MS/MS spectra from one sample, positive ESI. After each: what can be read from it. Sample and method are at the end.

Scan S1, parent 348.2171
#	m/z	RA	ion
1	55.055	10	C4H7+
2	59.049	1
3	81.070	1
4	83.049	5	C5H7O+
5	101.060	13	C5H9O2+
6	105.961	1
7	117.834	1
8	118.066	2
9	119.086	1
10	146.107	1
11	157.173	1
12	223.204	1
13	230.154	44	C15H20NO+ (loss of C5H10O3)
14	231.156	4
15	248.165	11	C15H22NO2+ (loss of C5H8O2)
16	295.095	2
17	331.228	1
18	348.217	100	C20H30NO4+ (precursor)
Interpretation: Ion formula probably C20H30NO4+. tR 3.5 min.

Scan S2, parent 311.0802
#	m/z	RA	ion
1	68.050	7
2	92.049	6	C6H6N+
3	108.044	42	C6H6NO+
4	127.050	2	C5H7N2O2+ (loss of C7H8N2O2S)
5	154.061	4	C6H8N3O2+ (loss of C6H7NO2S)
6	155.069	6
7	156.011	70	C6H6NO2S+ (loss of C6H9N3O2)
8	156.077	91	C6H10N3O2+ (loss of C6H5NO2S)
9	157.015	3
10	157.081	3
11	173.058	4
12	218.023	13	C6H8N3O4S+ (loss of C6H7N)
13	230.080	4
14	236.034	2
15	245.103	17	C12H13N4O2+ (loss of H2O2S)
16	311.080	100	C12H15N4O4S+ (precursor)
Interpretation: [M+H]+ of Sulfadimethoxine (C12H14N4O4S); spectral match. c1(OC)cc(NS(=O)(=O)c2ccc(N)cc2)nc(OC)n1 Alternative with the same formula: Sulfadoxine (COc1ncnc(NS(=O)(=O)c2ccc(N)cc2)c1OC). Belongs to Benzenoids / Benzene and substituted derivatives. tR 3.6 min.

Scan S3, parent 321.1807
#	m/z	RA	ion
1	55.055	9	C4H7+
2	83.086	25	C6H11+
3	108.081	68	C7H10N+
4	126.091	38	C7H12NO+ (loss of C10H13NO3)
5	136.076	18	C8H10NO+ (loss of C9H15NO3)
6	150.091	82	C9H12NO+ (loss of C8H13NO3)
7	168.102	100	C9H14NO2+ (loss of C8H11NO2)
8	169.105	5
9	178.086	49	C10H12NO2+ (loss of C7H13NO2)
10	196.097	24	C10H14NO3+ (loss of C7H11NO)
11	233.166	6	C14H21N2O+ (loss of C3H4O3)
12	261.160	5	C15H21N2O2+ (loss of C2H4O2)
13	275.175	30	C16H23N2O2+ (loss of CH2O2)
14	276.178	5
15	285.159	3
16	293.186	6	C16H25N2O3+ (loss of CO)
17	303.170	24	C17H23N2O3+ (loss of H2O)
18	321.179	8	C17H25N2O4+ (precursor)
Interpretation: Likely formula C17H24N2O4 ([M+H]+, ion C17H25N2O4+). tR 3.6 min.

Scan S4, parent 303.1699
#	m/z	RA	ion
1	55.055	16	C4H7+
2	83.086	29	C6H11+
3	108.081	30	C7H10N+ (loss of C10H13NO3)
4	126.091	59	C7H12NO+ (loss of C10H11NO2)
5	134.097	3
6	136.075	30	C8H10NO+ (loss of C9H13NO2)
7	150.091	100	C9H12NO+ (loss of C8H11NO2)
8	151.095	6
9	178.086	53	C10H12NO2+ (loss of C7H11NO)
10	180.103	6	C10H14NO2+ (loss of C7H9NO)
11	233.164	11
12	261.160	5	C15H21N2O2+ (loss of C2H2O)
13	275.175	22	C16H23N2O2+ (loss of CO)
14	285.161	7	C17H21N2O2+ (loss of H2O)
15	303.169	7	C17H23N2O3+ (precursor)
Interpretation: Composition C17H23N2O3+; not identified further. tR 3.7 min.

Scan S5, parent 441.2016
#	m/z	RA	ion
1	145.028	23	C9H5O2+
2	177.055	100	C10H9O3+
3	178.058	3
4	248.127	3	C14H18NO3+ (loss of C10H11NO3)
5	265.154	29	C14H21N2O3+ (loss of C10H8O3)
Interpretation: Tentative: Diferuloyl putrescine (C24H28N2O6, [M+H]+), COc1cc(C=CC(=O)NCCCCNC(=O)C=Cc2ccc(O)c(OC)c2)ccc1O, or a close isomer. Compound class: Benzenoids / Phenols. tR 3.8 min.

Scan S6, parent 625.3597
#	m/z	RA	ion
1	83.086	9	C6H11+
2	83.873	6
3	126.091	7	C7H12NO+
4	180.102	9	C10H14NO2+
5	231.112	10
6	231.780	8
7	289.154	8	C16H21N2O3+
8	301.154	35	C17H21N2O3+
9	329.148	8
10	343.165	41	C19H23N2O4+
11	344.173	100	C19H24N2O4+•
12	345.178	11
13	468.249	99	C26H34N3O5+ (loss of C8H15NO2)
14	469.251	11
15	593.335	34	C33H45N4O6+ (loss of CH4O)
Interpretation: Likely formula C34H48N4O7 ([M+H]+, ion C34H49N4O7+). Class: Tetrapyrroles and derivatives. tR 3.8 min.

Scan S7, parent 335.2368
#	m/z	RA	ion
1	81.070	4	C6H9+
2	95.086	10	C7H11+
3	105.070	7	C8H9+
4	157.101	4	C12H13+ (loss of C12H18O)
5	159.117	4	C12H15+ (loss of C12H16O)
6	171.117	7	C13H15+ (loss of C11H16O)
7	199.148	3	C15H19+ (loss of C9H12O)
8	209.132	7	C16H17+ (loss of C8H14O)
9	211.147	3	C16H19+ (loss of C8H12O)
10	213.164	4	C16H21+ (loss of C8H10O)
11	223.148	9	C17H19+ (loss of C7H12O)
12	227.143	4	C16H19O+ (loss of C8H12)
13	235.148	3	C18H19+ (loss of C6H12O)
14	237.164	3	C18H21+ (loss of C6H10O)
15	261.163	4	C20H21+ (loss of C4H10O)
16	291.211	4	C22H27+ (loss of C2H4O)
17	317.225	15	C24H29+ (loss of H2O)
18	335.237	100	C24H31O+ (precursor)
Interpretation: Ion formula probably C24H31O+. tR 3.9 min.

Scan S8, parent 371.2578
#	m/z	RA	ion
1	81.070	11	C6H9+
2	93.070	8	C7H9+
3	95.086	20	C7H11+
4	105.070	9	C8H9+
5	107.086	10	C8H11+
6	121.101	8	C9H13+
7	133.101	8	C10H13+
8	145.101	13	C11H13+
9	147.117	8	C11H15+
10	157.101	14	C12H13+
11	159.117	13	C12H15+
12	175.112	9	C12H15O+ (loss of C12H20O2)
13	197.132	10	C15H17+ (loss of C9H18O3)
14	211.148	14	C16H19+ (loss of C8H16O3)
15	335.237	24	C24H31O+ (loss of 2 H2O)
16	353.247	100	C24H33O2+ (loss of H2O)
17	354.250	14
18	371.258	82	C24H35O3+ (precursor)
Interpretation: Composition C24H35O3+; not identified further. Class: Steroids and steroid derivatives. tR 3.9 min.

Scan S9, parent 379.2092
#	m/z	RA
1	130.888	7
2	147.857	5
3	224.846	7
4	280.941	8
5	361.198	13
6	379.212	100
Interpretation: No annotation. tR 4.0 min.

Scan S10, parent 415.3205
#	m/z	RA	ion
1	81.070	19	C6H9+
2	93.070	6	C7H9+
3	95.086	22	C7H11+
4	107.085	14	C8H11+
5	109.102	26	C8H13+
6	133.102	8	C10H13+
7	145.102	18	C11H13+
8	157.102	8	C12H13+
9	159.117	26	C12H15+
10	161.133	8	C12H17+
11	173.133	9	C13H17+
12	225.164	7	C17H21+ (loss of C10H22O3)
13	251.179	7
14	253.196	26	C19H25+ (loss of C8H18O3)
15	271.207	18	C19H27O+ (loss of C8H16O2)
16	379.299	33	C27H39O+ (loss of 2 H2O)
17	397.311	51	C27H41O2+ (loss of H2O)
18	415.320	100	C27H43O3+ (precursor)
Interpretation: Composition C27H43O3+; not identified further. Class: Steroids and steroid derivatives. tR 4.0 min.

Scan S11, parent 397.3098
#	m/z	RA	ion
1	70.065	7
2	81.070	8	C6H9+
3	95.086	14	C7H11+
4	107.086	8	C8H11+
5	109.102	14	C8H13+
6	119.086	10	C9H11+
7	121.102	8	C9H13+
8	133.101	14	C10H13+
9	145.101	13	C11H13+
10	159.117	15	C12H15+
11	169.101	9	C13H13+
12	171.118	8	C13H15+
13	173.134	8
14	197.133	9	C15H17+
15	363.985	8
16	379.300	36	C27H39O+ (loss of H2O)
17	383.440	9
18	397.311	100	C27H41O2+ (precursor)
Interpretation: Formula only (level 4): ion C27H41O2+; adduct uncertain. May be an in-source fragment of S10. tR 4.0 min.

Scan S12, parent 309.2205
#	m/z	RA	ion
1	81.070	7	C6H9+
2	95.085	6	C7H11+
3	105.070	5	C8H9+
4	145.101	5	C11H13+ (loss of C11H16O)
5	157.101	3	C12H13+ (loss of C10H16O)
6	159.117	6	C12H15+ (loss of C10H14O)
7	171.117	3	C13H15+ (loss of C9H14O)
8	185.133	8	C14H17+ (loss of C8H12O)
9	211.149	7	C16H19+ (loss of C6H10O)
10	213.164	6	C16H21+ (loss of C6H8O)
11	225.164	5	C17H21+ (loss of C5H8O)
12	235.148	9	C18H19+ (loss of C4H10O)
13	251.180	15	C19H23+ (loss of C3H6O)
14	253.195	9	C19H25+ (loss of C3H4O)
15	263.082	8
16	281.227	15	C21H29+ (loss of CO)
17	291.211	21	C22H27+ (loss of H2O)
18	309.221	100	C22H29O+ (precursor)
Interpretation: Composition C22H29O+; not identified further. tR 4.0 min.

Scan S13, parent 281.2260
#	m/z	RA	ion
1	81.070	3	C6H9+
2	95.085	3	C7H11+ (loss of C14H18)
3	105.070	4	C8H9+ (loss of C13H20)
4	109.101	4	C8H13+ (loss of C13H16)
5	133.101	4	C10H13+ (loss of C11H16)
6	135.116	3	C10H15+ (loss of C11H14)
7	143.086	2	C11H11+ (loss of C10H18)
8	145.101	5	C11H13+ (loss of C10H16)
9	159.117	4	C12H15+ (loss of C9H14)
10	171.117	7	C13H15+ (loss of C8H14)
11	173.133	4	C13H17+ (loss of C8H12)
12	185.132	17	C14H17+ (loss of C7H12)
13	197.133	9	C15H17+ (loss of C6H12)
14	199.148	12	C15H19+ (loss of C6H10)
15	211.148	12	C16H19+ (loss of C5H10)
16	225.164	13	C17H21+ (loss of C4H8)
17	239.179	4	C18H23+ (loss of C3H6)
18	281.226	100	C21H29+ (precursor)
Interpretation: Composition C21H29+; not identified further. tR 4.0 min.

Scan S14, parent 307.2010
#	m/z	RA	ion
1	55.055	3
2	83.086	5	C6H11+
3	122.096	35	C8H12N+ (loss of C9H15NO3)
4	126.091	7	C7H12NO+ (loss of C10H15NO2)
5	164.107	12	C10H14NO+ (loss of C7H13NO2)
6	182.118	100	C10H16NO2+ (loss of C7H11NO)
7	183.121	7
8	247.180	16	C15H23N2O+ (loss of C2H4O2)
9	289.192	2
10	307.202	8	C17H27N2O3+ (precursor)
Interpretation: Ion formula probably C17H27N2O3+. tR 4.1 min.

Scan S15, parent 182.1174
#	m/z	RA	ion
1	72.937	2
2	113.963	2
3	118.967	9
4	122.096	100	C8H12N+ (loss of C2H4O2)
5	123.100	6
6	140.068	12
7	140.951	6
8	141.072	2
9	164.107	10	C10H14NO+ (loss of H2O)
10	182.118	48	C10H16NO2+ (precursor)
Interpretation: Likely formula C10H15NO2 ([M+H]+, ion C10H16NO2+). tR 4.1 min.

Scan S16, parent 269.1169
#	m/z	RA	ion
1	90.932	3
2	107.049	6	C7H7O+ (loss of C10H10O2)
3	121.065	4
4	133.065	3
5	147.081	2
6	147.921	2
7	157.060	5
8	171.117	2
9	175.075	100	C11H11O2+ (loss of C6H6O)
10	176.078	5
11	227.109	3
12	227.140	2
13	251.107	35	C17H15O2+ (loss of H2O)
14	269.117	73	C17H17O3+ (precursor)
Interpretation: Composition C17H17O3+; not identified further. tR 4.1 min.

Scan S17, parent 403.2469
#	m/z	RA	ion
1	81.070	3	C6H9+
2	95.086	3	C7H11+
3	110.084	3
4	145.101	3	C11H13+
5	231.135	3
6	245.849	3
7	250.106	3
8	273.148	7	C17H21O3+ (loss of C7H14O2)
9	349.218	12	C24H29O2+ (loss of 3 H2O)
10	367.227	17	C24H31O3+ (loss of 2 H2O)
11	385.237	29	C24H33O4+ (loss of H2O)
12	386.242	4
13	403.247	100	C24H35O5+ (precursor)
Interpretation: Composition C24H35O5+; not identified further. Class: Steroids and steroid derivatives. tR 4.1 min.

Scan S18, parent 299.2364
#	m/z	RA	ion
1	93.070	10	C7H9+
2	95.085	24	C7H11+
3	105.070	6	C8H9+ (loss of C13H22O)
4	107.049	38	C7H7O+ (loss of C14H24)
5	109.101	11	C8H13+ (loss of C13H18O)
6	121.101	16	C9H13+ (loss of C12H18O)
7	133.064	25	C9H9O+ (loss of C12H22)
8	133.101	13	C10H13+ (loss of C11H18O)
9	135.117	16	C10H15+ (loss of C11H16O)
10	145.101	6	C11H13+ (loss of C10H18O)
11	147.117	12	C11H15+ (loss of C10H16O)
12	159.117	15	C12H15+ (loss of C9H16O)
13	161.133	12	C12H17+ (loss of C9H14O)
14	175.112	10	C12H15O+ (loss of C9H16)
15	175.149	13	C13H19+ (loss of C8H12O)
16	185.132	14	C14H17+ (loss of C7H14O)
17	281.226	41	C21H29+ (loss of H2O)
18	299.236	100	C21H31O+ (precursor)
Interpretation: Composition C21H31O+; not identified further. Class: Steroids and steroid derivatives. tR 4.2 min.

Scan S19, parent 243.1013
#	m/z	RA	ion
1	105.070	12	C8H9+ (loss of C7H6O3)
2	107.049	53	C7H7O+ hydroxybenzyl
3	108.053	2
4	121.065	2	C8H9O+ (loss of C7H6O2)
5	123.044	86	C7H7O2+ (loss of C8H8O)
6	124.047	4
7	133.065	100	C9H9O+ (loss of C6H6O2)
8	134.068	6
9	137.060	3	C8H9O2+ (loss of C7H6O)
10	149.060	5	C9H9O2+ (*C1COc2cc(O)ccc2C1)
11	243.101	11	C15H15O3+ (precursor)
Interpretation: [M+H]+ of Equol (C15H14O3); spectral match. Oc1ccc(C2COc3cc(O)ccc3C2)cc1. Class: Phenylpropanoids and polyketides / Isoflavonoids. tR 4.2 min.

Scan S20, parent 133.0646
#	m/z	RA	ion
1	79.054	6	C6H7+ (loss of C3H2O)
2	91.054	10	C7H7+ (loss of C2H2O)
3	103.054	2
4	105.070	73	C8H9+ (loss of CO)
5	106.073	2
6	115.054	2
7	133.065	100	C9H9O+ (precursor)
Interpretation: Composition C9H9O+; not identified further. tR 4.2 min.

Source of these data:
Source: Rattus norvegicus
MS platform: Q Exactive
Method: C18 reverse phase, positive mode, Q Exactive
Setting: site MI
Extract: 50% MeOH
Material: cecum
Dataset: CMI - SEED - Cecum Metabolomics
